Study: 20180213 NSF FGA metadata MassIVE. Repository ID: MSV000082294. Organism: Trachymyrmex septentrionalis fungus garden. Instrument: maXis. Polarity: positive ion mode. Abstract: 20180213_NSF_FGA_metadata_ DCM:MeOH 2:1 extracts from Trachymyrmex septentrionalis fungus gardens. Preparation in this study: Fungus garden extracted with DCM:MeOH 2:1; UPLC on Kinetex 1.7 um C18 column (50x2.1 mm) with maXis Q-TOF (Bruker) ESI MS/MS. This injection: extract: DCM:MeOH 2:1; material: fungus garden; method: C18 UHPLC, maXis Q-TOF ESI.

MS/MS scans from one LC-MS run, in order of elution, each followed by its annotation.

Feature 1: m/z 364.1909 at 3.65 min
strong (>30%): 213.0917 [C14H13O2+ loss of C9H13NO] 225.0918 [C15H13O2+ loss of C8H13NO]
medium (5-30%): 107.0474 119.0484 [C8H7O+] 137.0612 197.0984 214.0948 319.1363
weak (<5%): 198.0997 207.0883 226.0968
Call: Composition C23H26NO3+; not identified further. Class: Benzene and substituted derivatives. Estimated probability 0.97.

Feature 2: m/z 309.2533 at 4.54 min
strong (>30%): 182.1550 [C11H20NO+ loss of C7H13NO] 210.1484 [C12H20NO2+ loss of C6H13N]
medium (5-30%): 100.0758 [C5H10NO+] 107.0499 [C7H7O+] 111.0443 [C6H7O2+ loss of C12H26N2] 128.0706 [C6H10NO2+ loss of C12H23N] 133.0621 183.1594 209.1624 211.1114 211.1473 262.1847 309.2514 [C18H33N2O2+ (precursor)]
weak (<5%): 168.0938 174.0591 228.1336 247.0812 255.1764
Call: Likely formula C18H32N2O2 ([M+H]+, ion C18H33N2O2+). Estimated probability 0.97.
Candidates for C18H32N2O2 [M+H]+, with the chance of each: 0.21 CC=CC(=O)N(CCCC)C(CC)C(=O)NC1CCCCC1; 0.79 something else

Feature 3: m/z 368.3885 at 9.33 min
strong (>30%): 284.2964 [C18H38NO+ loss of C6H12] 368.3899 [C24H50NO+ (precursor)]
medium (5-30%): 130.1596 [C8H20N+] 199.9663 285.2976 312.3272 [C20H42NO+ loss of C4H8] 366.3745
weak (<5%): 256.2629 [C16H34NO+ loss of C8H16] 313.3331
Call: Likely formula C24H49NO ([M+H]+, ion C24H50NO+). Class: Fatty Acyls. Estimated probability 0.97.

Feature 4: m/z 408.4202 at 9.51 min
strong (>30%): 326.3415 [C21H44NO+ loss of C6H10] 327.3450
medium (5-30%): 256.2613 [C16H34NO+ loss of C11H20] 408.4187 [C27H54NO+ (precursor)]
Call: Likely formula C27H53NO ([M+H]+, ion C27H54NO+). Class: Fatty Acyls. Estimated probability 0.93.

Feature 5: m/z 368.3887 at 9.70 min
strong (>30%): 284.2950 [C18H38NO+ loss of C6H12] 368.3889 [C24H50NO+ (precursor)]
medium (5-30%): 285.2957 366.3720
weak (<5%): 199.9662 286.3005
Call: Likely formula C24H49NO ([M+H]+, ion C24H50NO+). Estimated probability 0.95.
Candidates for C24H49NO [M+H]+, with the chance of each: 0.20 N-hexyloctadecanamide, CCCCCCCCCCCCCCCCCC(=O)NCCCCCC; 0.80 something else

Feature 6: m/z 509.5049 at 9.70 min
strong (>30%): 254.2495 [C16H32NO+] 282.2796 [C18H36NO+]
medium (5-30%): 226.2146 [C14H28NO+] 253.2688 255.2526 271.2756 [C16H35N2O+] 281.2973 283.2816 299.3064 [C18H39N2O+] 310.3079 [C20H40NO+ loss of C12H25NO] 424.4547 425.4591 463.3973 507.5306
weak (<5%): 163.0587 507.4663
Call: Likely formula C32H64N2O2 ([M+H]+, ion C32H65N2O2+). Estimated probability 0.91.
Candidates for C32H64N2O2 [M+H]+, with the chance of each: 0.50 N-[2-(tetradecanoylamino)ethyl]hexadecanamide, CCCCCCCCCCCCCCCC(=O)NCCNC(=O)CCCCCCCCCCCCC; 0.50 something else

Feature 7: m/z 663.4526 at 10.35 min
strong (>30%): 439.2037 [C26H32O4P+] 495.2656 [C30H40O4P+ loss of C12H24] 496.2701 551.3278 [C34H48O4P+ loss of C8H16]
medium (5-30%): 383.1414 [C22H24O4P+] 440.2070 497.2741 552.3314 607.3895 [C38H56O4P+ loss of C4H8] 608.3942 663.4526 [C42H64O4P+ (precursor)]
weak (<5%): 553.3365
Call: Tris(2,4-di-tert-butylphenyl)phosphate, C42H63O4P, [M+H]+, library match (level 2). SMILES CC(C)(C)c1ccc(OP(=O)(Oc2ccc(C(C)(C)C)cc2C(C)(C)C)Oc2ccc(C(C)(C)C)cc2C(C)(C)C)c(C(C)(C)C)c1

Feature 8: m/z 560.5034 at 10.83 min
strong (>30%): 304.2630 332.2906 [C20H39NNaO+] 560.4996 [C34H67NNaO3+ (precursor)]
medium (5-30%): 120.0054 151.1490 [C11H19+] 191.1566 241.1608 247.2487 275.1198 305.2715 308.2800 333.2951 348.2670 395.3775 461.1681 479.2012 516.3123 558.4612
Call: Likely formula C34H67NO3 ([M+Na]+, ion C34H67NNaO3+). This ion alone may not settle the call. Estimated probability 0.91.

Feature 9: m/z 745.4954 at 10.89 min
strong (>30%): 195.0043
medium (5-30%): 121.1019 [C9H13+] 151.1022 176.9932 239.2368 [C16H31O+] 375.2404 419.3287 [C23H48O4P+] 551.4492 551.5015 552.5034 578.4113 583.4771 [C33H69NaO4P+ loss of C5H6O6] 657.4781 [C35H71NaO7P+ loss of C3H4O3] 699.5564 720.4730 743.5404 743.6078 745.4893 [C38H75NaO10P+ (precursor)]
Call: Likely formula C38H75O10P ([M+Na]+, ion C38H75NaO10P+). Class: Glycerophospholipids. Estimated probability 1.00.

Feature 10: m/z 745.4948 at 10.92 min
strong (>30%): 195.0034
medium (5-30%): 95.0883 155.1796 [C11H23+] 182.0751 186.0114 189.1125 [C9H17O4+] 196.0132 219.1244 281.1895 [C20H25O+] 308.3029 313.2735 [C19H37O3+] 328.2203 447.2495 527.4191 551.5078 647.5366 743.2710 745.5057 [C38H75NaO10P+ (precursor)]
Call: Best ion formula, uncertain: C38H75NaO10P+.
